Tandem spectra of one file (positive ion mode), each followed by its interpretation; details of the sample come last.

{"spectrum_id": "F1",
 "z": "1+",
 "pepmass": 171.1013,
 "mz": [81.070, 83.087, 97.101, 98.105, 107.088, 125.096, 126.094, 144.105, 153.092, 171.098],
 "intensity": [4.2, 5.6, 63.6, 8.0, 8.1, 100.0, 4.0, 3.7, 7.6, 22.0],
 "ann": ["C6H9+ (C3H6O3 lost)", "", "C7H13+ (C2H2O3 lost)", "", "", "C8H13O+ (CH2O2 lost)", "", "", "C9H13O2+ (H2O lost)", ""]}
ID: Composition C9H15O3+; not identified further. (p = 0.98). Observed at 3.1 min.

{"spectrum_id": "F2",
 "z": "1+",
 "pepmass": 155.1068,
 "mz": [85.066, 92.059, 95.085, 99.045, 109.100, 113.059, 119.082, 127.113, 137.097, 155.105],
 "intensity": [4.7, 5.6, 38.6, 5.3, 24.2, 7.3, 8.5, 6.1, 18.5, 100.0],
 "ann": ["C5H9O+ (C4H6O lost)", "", "C7H11+ (C2H4O2 lost)", "", "C8H13+ (CH2O2 lost)", "C6H9O2+ (C3H6 lost)", "", "", "", "precursor"]}
ID: Likely formula C9H14O2 ([M+H]+, ion C9H15O2+). Likely class: Lactones. (p = 0.96). Observed at 3.6 min.
Possible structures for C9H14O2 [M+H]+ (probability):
Octahydrocoumarin, trans-(-)-, O=C1CCC2CCCCC2O1 (0.33)
5-pent-1-enyloxolan-2-one, CCCC=CC1CCC(=O)O1 (0.18)
5-(3-methylbut-1-enyl)oxolan-2-one, CC(C)C=CC1CCC(=O)O1 (0.05)
5-(2,2-dimethylcyclopropyl)oxolan-2-one, CC1(C)CC1C1CCC(=O)O1 (0.03)
something else (0.41)

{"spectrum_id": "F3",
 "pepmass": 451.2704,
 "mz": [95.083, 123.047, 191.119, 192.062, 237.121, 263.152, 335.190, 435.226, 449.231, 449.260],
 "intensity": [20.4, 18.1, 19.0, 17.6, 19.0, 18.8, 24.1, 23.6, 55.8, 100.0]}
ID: Unknown. Observed at 3.8 min.

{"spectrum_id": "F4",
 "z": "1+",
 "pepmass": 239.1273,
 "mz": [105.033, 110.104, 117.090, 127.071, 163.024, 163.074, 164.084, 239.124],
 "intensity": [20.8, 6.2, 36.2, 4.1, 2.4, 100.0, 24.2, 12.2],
 "ann": ["C7H5O+", "", "C6H13O2+", "", "", "C10H11O2+ (C3H8O2 lost)", "", ""]}
ID: Likely formula C13H18O4 ([M+H]+, ion C13H19O4+). Likely class: Benzene and substituted derivatives. (p = 0.97). Observed at 4.1 min.
Possible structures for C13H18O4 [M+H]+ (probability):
1-(2-hydroxypropoxy)propan-2-yl benzoate, CC(O)COCC(C)OC(=O)c1ccccc1 (0.30)
3-(3-hydroxypropoxy)propyl benzoate, O=C(OCCCOCCCO)c1ccccc1 (0.12)
2-(2-hydroxypropoxy)propyl benzoate, CC(O)COC(C)COC(=O)c1ccccc1 (0.06)
1-(1-hydroxypropan-2-yloxy)propan-2-yl benzoate, CC(CO)OCC(C)OC(=O)c1ccccc1 (0.06)
2-(1-hydroxypropan-2-yloxy)propyl benzoate, CC(CO)OC(C)COC(=O)c1ccccc1 (0.03)
something else (0.43)

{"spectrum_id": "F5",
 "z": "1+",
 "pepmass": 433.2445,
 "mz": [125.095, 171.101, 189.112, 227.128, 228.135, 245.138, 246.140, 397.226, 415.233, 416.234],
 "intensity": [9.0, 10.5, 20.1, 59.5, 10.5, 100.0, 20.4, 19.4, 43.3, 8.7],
 "ann": ["C8H13O+", "C9H15O3+", "C9H17O4+", "C12H19O4+", "", "C12H21O5+", "", "", "C21H35O8+ (H2O lost)", ""]}
ID: Ion formula probably C21H37O9+. Observed at 4.3 min.

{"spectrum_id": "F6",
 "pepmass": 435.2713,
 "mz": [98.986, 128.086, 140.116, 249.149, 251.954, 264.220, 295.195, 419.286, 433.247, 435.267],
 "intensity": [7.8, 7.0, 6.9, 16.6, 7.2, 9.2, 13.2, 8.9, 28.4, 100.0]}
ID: Unknown. Observed at 4.4 min.

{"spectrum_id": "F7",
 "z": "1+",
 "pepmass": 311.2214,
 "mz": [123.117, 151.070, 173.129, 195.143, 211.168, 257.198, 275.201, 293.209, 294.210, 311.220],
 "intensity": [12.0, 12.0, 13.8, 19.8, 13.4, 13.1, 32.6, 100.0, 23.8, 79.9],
 "ann": ["C9H15+", "", "", "", "C13H23O2+", "", "C18H27O2+ (2 H2O lost)", "C18H29O3+ (H2O lost)", "", "precursor"]}
ID: Composition C18H31O4+; not identified further. (p = 0.92). Observed at 4.4 min.

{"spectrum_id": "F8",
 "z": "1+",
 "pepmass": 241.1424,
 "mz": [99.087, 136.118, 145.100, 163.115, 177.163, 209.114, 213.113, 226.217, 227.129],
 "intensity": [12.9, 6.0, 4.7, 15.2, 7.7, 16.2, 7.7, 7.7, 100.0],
 "ann": ["", "", "C11H13+ (C2H8O4 lost)", "", "", "", "C11H17O4+ (C2H4 lost)", "", "C12H19O4+ (CH2 lost)"]}
ID: Likely formula C13H20O4 ([M+H]+, ion C13H21O4+). (p = 0.95). Observed at 4.6 min.
Possible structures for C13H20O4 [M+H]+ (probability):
methyl 2-hydroxy-4-oxo-6-pentylcyclohex-2-ene-1-carboxylate, CCCCCC1CC(=O)C=C(O)C1C(=O)OC (0.10)
methyl 3-ethyl-2,4-dioxo-6-propylcyclohexane-1-carboxylate, CCCC1CC(=O)C(CC)C(=O)C1C(=O)OC (0.04)
CCCCC1OC(=O)C2(C(=O)OC)CCCC12 (0.04)
CCCCCCC1OC(=O)C(C)=C1C(=O)OC (in silico) (0.03)
something else (0.79)

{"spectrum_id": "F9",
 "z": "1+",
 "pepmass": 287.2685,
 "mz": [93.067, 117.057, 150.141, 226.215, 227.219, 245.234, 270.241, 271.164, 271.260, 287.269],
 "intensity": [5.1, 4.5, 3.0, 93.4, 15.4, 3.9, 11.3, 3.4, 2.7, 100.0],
 "ann": ["", "", "", "C14H28NO+ (C2H7NO lost)", "", "", "C16H32NO2+ (NH3 lost)", "", "", "precursor"]}
ID: Likely formula C16H34N2O2 ([M+H]+, ion C16H35N2O2+). (p = 0.96). Observed at 4.6 min.
Possible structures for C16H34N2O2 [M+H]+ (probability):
N-[2-(2-hydroxyethylamino)ethyl]dodecanamide, CCCCCCCCCCCC(=O)NCCNCCO (0.47)
N-(2-aminoethyl)-N-(2-hydroxyethyl)dodecanamide, CCCCCCCCCCCC(=O)N(CCN)CCO (0.05)
something else (0.48)

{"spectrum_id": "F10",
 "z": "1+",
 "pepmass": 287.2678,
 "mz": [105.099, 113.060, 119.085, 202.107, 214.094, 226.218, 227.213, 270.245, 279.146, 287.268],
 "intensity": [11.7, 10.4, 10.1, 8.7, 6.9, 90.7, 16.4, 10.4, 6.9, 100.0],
 "ann": ["", "C6H9O2+", "C9H11+", "", "", "C14H28NO+ (C2H7NO lost)", "C13H27N2O+ (C3H8O lost)", "", "", "precursor"]}
ID: Likely formula C16H34N2O2 ([M+H]+, ion C16H35N2O2+). (p = 0.94). Observed at 4.6 min.
Possible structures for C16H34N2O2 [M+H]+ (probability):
N-[2-(2-hydroxyethylamino)ethyl]dodecanamide, CCCCCCCCCCCC(=O)NCCNCCO (0.47)
N-(2-aminoethyl)-N-(2-hydroxyethyl)dodecanamide, CCCCCCCCCCCC(=O)N(CCN)CCO (0.05)
something else (0.48)

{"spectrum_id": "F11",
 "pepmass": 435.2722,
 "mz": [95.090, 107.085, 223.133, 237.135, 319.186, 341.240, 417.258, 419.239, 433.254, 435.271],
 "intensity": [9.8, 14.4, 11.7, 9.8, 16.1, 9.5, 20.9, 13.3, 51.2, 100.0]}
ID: Unassigned. Observed at 4.7 min.

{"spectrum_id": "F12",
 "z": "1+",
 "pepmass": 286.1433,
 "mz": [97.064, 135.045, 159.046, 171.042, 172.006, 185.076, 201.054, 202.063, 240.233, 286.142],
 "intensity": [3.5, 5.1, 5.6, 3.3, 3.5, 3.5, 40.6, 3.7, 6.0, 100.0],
 "ann": ["C6H9O+", "C8H7O2+", "", "", "", "", "C12H9O3+ (C5H11N lost)", "", "", "precursor"]}
ID: Composition C17H20NO3+; not identified further. Likely class: Benzodioxoles. (p = 0.99). Observed at 5.0 min.

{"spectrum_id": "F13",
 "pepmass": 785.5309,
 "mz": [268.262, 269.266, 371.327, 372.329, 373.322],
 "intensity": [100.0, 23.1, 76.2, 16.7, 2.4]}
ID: No annotation. Observed at 5.2 min.

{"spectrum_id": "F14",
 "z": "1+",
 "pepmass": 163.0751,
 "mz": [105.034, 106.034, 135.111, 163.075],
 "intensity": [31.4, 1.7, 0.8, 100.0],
 "ann": ["C7H5O+ (C3H6O lost)", "", "", "precursor"]}
ID: Composition C10H11O2+; not identified further. Possibly formed in the source. (p = 0.99). Observed at 6.0 min.

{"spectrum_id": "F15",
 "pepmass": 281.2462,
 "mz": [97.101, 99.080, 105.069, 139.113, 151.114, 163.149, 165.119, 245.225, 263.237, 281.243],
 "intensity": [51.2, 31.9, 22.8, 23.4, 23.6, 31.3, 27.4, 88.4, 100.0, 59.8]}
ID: No confident match or formula. Observed at 6.1 min.

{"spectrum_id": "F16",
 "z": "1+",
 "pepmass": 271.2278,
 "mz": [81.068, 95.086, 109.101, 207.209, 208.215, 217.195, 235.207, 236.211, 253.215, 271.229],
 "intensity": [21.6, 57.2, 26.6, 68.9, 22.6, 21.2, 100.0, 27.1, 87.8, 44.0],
 "ann": ["", "C7H11+", "C8H13+", "C15H27+ (CH2O2 + H2O lost)", "", "C16H25+ (3 H2O lost)", "C16H27O+ (2 H2O lost)", "", "C16H29O2+ (H2O lost)", "precursor"]}
ID: Ion formula probably C16H31O3+. (p = 0.84). Observed at 6.2 min.

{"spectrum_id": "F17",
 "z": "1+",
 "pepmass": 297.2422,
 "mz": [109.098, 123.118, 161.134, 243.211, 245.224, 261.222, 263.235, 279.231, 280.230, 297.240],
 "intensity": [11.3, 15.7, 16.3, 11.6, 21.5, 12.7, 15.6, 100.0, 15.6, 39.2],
 "ann": ["", "C9H15+", "", "C18H27+ (3 H2O lost)", "", "C18H29O+ (2 H2O lost)", "", "C18H31O2+ (H2O lost)", "", "precursor"]}
ID: Composition C18H33O3+; not identified further. (p = 1.00). Observed at 6.3 min.

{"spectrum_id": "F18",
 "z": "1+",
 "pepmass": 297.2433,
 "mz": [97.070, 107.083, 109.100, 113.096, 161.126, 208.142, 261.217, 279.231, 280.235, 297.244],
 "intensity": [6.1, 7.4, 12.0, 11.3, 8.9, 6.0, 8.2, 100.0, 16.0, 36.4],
 "ann": ["", "", "C8H13+", "C7H13O+", "", "", "", "C18H31O2+ (H2O lost)", "", "precursor"]}
ID: Likely formula C18H32O3 ([M+H]+, ion C18H33O3+). (p = 0.90). Observed at 6.3 min.

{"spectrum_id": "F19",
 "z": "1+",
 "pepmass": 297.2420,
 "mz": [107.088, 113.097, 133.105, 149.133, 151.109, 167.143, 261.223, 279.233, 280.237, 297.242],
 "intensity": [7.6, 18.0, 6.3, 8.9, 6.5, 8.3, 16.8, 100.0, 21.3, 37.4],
 "ann": ["", "C7H13O+", "", "C11H17+", "", "C11H19O+", "C18H29O+ (2 H2O lost)", "C18H31O2+ (H2O lost)", "", "precursor"]}
ID: Composition C18H33O3+; not identified further. (p = 0.99). Observed at 6.3 min.

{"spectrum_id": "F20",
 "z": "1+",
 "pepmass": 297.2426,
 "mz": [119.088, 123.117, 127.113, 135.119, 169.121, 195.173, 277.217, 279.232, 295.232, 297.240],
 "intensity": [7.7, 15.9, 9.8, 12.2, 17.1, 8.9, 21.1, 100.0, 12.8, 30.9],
 "ann": ["", "C9H15+", "C8H15O+", "", "", "C13H23O+", "", "C18H31O2+ (H2O lost)", "", "precursor"]}
ID: Composition C18H33O3+; not identified further. (p = 0.99). Observed at 6.4 min.

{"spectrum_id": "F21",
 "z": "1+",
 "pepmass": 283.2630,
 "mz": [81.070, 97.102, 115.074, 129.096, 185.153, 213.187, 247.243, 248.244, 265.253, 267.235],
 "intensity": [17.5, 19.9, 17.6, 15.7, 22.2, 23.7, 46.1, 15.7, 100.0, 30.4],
 "ann": ["C6H9+", "C7H13+", "", "", "C11H21O2+ (C7H14 lost)", "", "C18H31+ (2 H2O lost)", "", "C18H33O+ (H2O lost)", ""]}
ID: Composition C18H35O2+; not identified further. (p = 1.00). Observed at 6.4 min.
Possible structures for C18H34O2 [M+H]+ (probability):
5-tetradecyloxolan-2-one, CCCCCCCCCCCCCCC1CCC(=O)O1 (0.10)
something else (0.90)

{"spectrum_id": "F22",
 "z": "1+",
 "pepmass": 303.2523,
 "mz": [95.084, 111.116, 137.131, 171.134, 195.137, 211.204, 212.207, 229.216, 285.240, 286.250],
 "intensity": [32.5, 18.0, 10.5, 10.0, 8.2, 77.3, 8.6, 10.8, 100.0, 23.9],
 "ann": ["C7H11+", "C8H15+", "C10H17+", "", "", "C14H27O+ (C3H8O3 lost)", "", "C14H29O2+ (C3H6O2 lost)", "C17H33O3+ (H2O lost)", ""]}
ID: [M+H]+ of C17H34O4. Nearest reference: MG 14:0; the fit is partial. Branching and the place of the chain on the backbone are not determined. (monoacylglycerol). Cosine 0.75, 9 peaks. Observed at 6.4 min.

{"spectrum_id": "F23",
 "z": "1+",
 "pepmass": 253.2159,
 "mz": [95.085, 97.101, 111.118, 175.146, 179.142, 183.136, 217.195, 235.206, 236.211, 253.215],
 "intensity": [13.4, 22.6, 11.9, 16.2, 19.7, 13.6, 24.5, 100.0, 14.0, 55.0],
 "ann": ["C7H11+", "C7H13+", "C8H15+", "C13H19+ (C3H10O2 lost)", "C12H19O+ (C4H10O lost)", "C11H19O2+ (C5H10 lost)", "C16H25+ (2 H2O lost)", "C16H27O+ (H2O lost)", "", "precursor"]}
ID: Composition C16H29O2+; not identified further. (p = 0.99). Observed at 6.8 min.

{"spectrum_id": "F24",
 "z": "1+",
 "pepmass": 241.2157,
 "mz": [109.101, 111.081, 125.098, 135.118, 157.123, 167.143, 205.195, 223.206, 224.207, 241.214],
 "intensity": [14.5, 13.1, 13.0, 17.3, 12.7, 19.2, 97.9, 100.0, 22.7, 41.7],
 "ann": ["C8H13+", "C7H11O+", "", "", "C9H17O2+ (C6H12 lost)", "C11H19O+ (C4H10O lost)", "C15H25+ (2 H2O lost)", "C15H27O+ (H2O lost)", "", "precursor"]}
ID: Likely formula C15H28O2 ([M+H]+, ion C15H29O2+). (p = 0.93). Observed at 6.8 min.

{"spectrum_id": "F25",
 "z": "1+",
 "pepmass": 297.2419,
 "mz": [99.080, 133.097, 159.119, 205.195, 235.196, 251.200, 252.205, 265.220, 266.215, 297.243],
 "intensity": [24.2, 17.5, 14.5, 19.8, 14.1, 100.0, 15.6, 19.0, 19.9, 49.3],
 "ann": ["C6H11O+", "", "", "C15H25+ (C3H8O3 lost)", "", "C16H27O2+ (C2H6O lost)", "", "", "", "precursor"]}
ID: Composition C18H33O3+; not identified further. (p = 0.95). Observed at 6.9 min.

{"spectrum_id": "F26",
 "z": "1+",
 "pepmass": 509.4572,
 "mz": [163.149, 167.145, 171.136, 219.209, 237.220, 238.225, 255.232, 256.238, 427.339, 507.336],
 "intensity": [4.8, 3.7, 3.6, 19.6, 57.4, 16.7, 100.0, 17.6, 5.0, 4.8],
 "ann": ["C12H19+", "", "", "C16H27+", "C16H29O+", "", "C16H31O2+", "", "", ""]}
ID: Composition C32H61O4+; not identified further. (p = 1.00). Observed at 7.2 min.

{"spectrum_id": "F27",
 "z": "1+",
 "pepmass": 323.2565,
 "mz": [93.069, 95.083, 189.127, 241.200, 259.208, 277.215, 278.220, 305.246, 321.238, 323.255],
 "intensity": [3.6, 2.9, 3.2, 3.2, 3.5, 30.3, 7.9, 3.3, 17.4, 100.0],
 "ann": ["C7H9+", "", "", "", "", "C16H30NaO2+ (C2H6O lost)", "", "C18H34NaO2+ (H2O lost)", "", "precursor"]}
ID: Likely formula C18H36O3 ([M+Na]+, ion C18H36NaO3+). Likely class: Fatty Acyls. Another ion of the same compound would help confirm this. (p = 0.92). Observed at 7.2 min.

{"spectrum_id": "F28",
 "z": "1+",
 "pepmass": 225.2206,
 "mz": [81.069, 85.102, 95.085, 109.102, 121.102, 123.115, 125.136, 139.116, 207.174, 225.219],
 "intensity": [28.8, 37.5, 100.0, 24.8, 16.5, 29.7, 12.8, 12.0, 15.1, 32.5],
 "ann": ["C6H9+", "C6H13+", "C7H11+", "C8H13+", "C9H13+", "", "", "", "", "precursor"]}
ID: Composition C15H29O+; not identified further. (p = 1.00). Observed at 7.3 min.

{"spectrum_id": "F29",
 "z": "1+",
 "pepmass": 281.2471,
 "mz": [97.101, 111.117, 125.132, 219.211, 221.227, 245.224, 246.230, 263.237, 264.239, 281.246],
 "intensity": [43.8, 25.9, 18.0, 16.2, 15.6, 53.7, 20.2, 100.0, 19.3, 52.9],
 "ann": ["C7H13+", "C8H15+", "C9H17+", "C16H27+ (C2H6O2 lost)", "C16H29+ (C2H4O2 lost)", "C18H29+ (2 H2O lost)", "", "C18H31O+ (H2O lost)", "", "precursor"]}
ID: Composition C18H33O2+; not identified further. Likely class: Fatty Acyls. (p = 1.00). Observed at 7.3 min.

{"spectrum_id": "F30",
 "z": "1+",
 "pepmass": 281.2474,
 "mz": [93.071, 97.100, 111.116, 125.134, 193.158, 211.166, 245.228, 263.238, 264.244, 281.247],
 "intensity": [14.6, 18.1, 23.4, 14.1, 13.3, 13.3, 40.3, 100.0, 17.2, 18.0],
 "ann": ["C7H9+", "", "C8H15+", "", "C13H21O+ (C5H12O lost)", "", "C18H29+ (2 H2O lost)", "C18H31O+ (H2O lost)", "", "precursor"]}
ID: Composition C18H33O2+; not identified further. (p = 1.00). Observed at 7.4 min.

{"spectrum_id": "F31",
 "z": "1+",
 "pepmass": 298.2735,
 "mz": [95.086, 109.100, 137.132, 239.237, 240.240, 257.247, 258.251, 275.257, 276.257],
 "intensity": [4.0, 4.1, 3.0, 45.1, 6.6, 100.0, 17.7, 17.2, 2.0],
 "ann": ["C7H11+", "", "", "C16H31O+ (C2H5NO lost)", "", "C16H33O2+ (C2H3N lost)", "", "", ""]}
ID: Composition C18H36NO2+; not identified further. (p = 0.95). Observed at 7.6 min.

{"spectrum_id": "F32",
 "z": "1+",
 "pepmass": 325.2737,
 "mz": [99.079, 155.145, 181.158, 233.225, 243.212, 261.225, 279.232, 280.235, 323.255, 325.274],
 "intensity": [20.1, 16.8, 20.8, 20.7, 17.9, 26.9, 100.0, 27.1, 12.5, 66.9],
 "ann": ["C6H11O+", "", "C12H21O+", "C17H29+ (C3H8O3 lost)", "C18H27+ (C2H10O3 lost)", "", "C18H31O2+ (C2H6O lost)", "", "", "precursor"]}
ID: Composition C20H37O3+; not identified further. (p = 0.97). Observed at 7.6 min.

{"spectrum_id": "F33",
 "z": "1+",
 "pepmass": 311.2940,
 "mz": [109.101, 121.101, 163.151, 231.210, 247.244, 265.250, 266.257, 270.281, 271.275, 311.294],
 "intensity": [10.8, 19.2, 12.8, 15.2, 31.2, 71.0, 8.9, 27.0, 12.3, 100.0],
 "ann": ["C8H13+", "C9H13+", "", "C17H27+ (C3H12O2 lost)", "", "C18H33O+ (C2H6O lost)", "", "", "", "precursor"]}
ID: Composition C20H39O2+; not identified further. (p = 0.94). Observed at 7.6 min.

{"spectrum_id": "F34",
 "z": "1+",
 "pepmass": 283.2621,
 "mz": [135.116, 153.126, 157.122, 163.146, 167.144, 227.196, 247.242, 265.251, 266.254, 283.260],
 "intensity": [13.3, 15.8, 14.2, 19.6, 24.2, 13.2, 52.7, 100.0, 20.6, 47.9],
 "ann": ["C10H15+", "C10H17O+", "C9H17O2+", "", "C11H19O+", "", "C18H31+ (2 H2O lost)", "C18H33O+ (H2O lost)", "", "precursor"]}
ID: Composition C18H35O2+; not identified further. (p = 1.00). Observed at 7.7 min.

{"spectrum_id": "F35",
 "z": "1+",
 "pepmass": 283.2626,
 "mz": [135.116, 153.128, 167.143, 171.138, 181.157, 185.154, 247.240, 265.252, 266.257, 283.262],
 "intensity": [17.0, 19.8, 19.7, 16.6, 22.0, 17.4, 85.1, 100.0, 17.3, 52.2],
 "ann": ["C10H15+", "C10H17O+", "C11H19O+", "C10H19O2+", "", "C11H21O2+ (C7H14 lost)", "C18H31+ (2 H2O lost)", "C18H33O+ (H2O lost)", "", "precursor"]}
ID: Composition C18H35O2+; not identified further. (p = 1.00). Observed at 7.8 min.

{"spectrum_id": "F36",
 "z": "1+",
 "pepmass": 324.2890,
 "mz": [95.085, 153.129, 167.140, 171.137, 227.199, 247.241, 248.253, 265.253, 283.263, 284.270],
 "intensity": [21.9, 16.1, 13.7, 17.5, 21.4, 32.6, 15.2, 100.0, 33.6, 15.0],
 "ann": ["C7H11+", "", "", "C10H19O2+", "C14H27O2+ (C6H11N lost)", "C18H31+ (C2H7NO2 lost)", "", "C18H33O+ (C2H5NO lost)", "C18H35O2+ (C2H3N lost)", ""]}
ID: Composition C20H38NO2+; not identified further. (p = 0.95). Observed at 7.8 min.

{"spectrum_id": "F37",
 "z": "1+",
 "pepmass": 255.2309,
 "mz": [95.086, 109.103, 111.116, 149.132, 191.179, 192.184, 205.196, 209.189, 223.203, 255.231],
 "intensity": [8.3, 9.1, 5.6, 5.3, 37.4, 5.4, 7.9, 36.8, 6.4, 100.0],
 "ann": ["C7H11+", "", "C8H15+", "", "C14H23+ (C2H8O2 lost)", "", "C15H25+ (CH6O2 lost)", "C14H25O+ (C2H6O lost)", "", "precursor"]}
ID: Composition C16H31O2+; not identified further. (p = 1.00). Observed at 7.8 min.

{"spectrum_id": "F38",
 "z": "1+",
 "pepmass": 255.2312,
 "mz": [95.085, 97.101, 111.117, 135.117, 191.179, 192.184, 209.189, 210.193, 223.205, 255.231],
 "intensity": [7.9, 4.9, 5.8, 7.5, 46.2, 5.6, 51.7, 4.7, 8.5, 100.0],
 "ann": ["C7H11+", "C7H13+", "C8H15+", "C10H15+", "C14H23+ (C2H8O2 lost)", "", "C14H25O+ (C2H6O lost)", "", "C15H27O+ (CH4O lost)", "precursor"]}
ID: Composition C16H31O2+; not identified further. Likely class: Fatty Acyls. (p = 1.00). Observed at 7.8 min.

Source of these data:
Sample origin: Homo sapiens
Instrument: maXis
Preparation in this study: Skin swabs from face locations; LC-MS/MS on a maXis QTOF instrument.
Treatment: Colgate facial cleanser
Material: facial skin swab
Time: day 1, 8 hours after first use
Data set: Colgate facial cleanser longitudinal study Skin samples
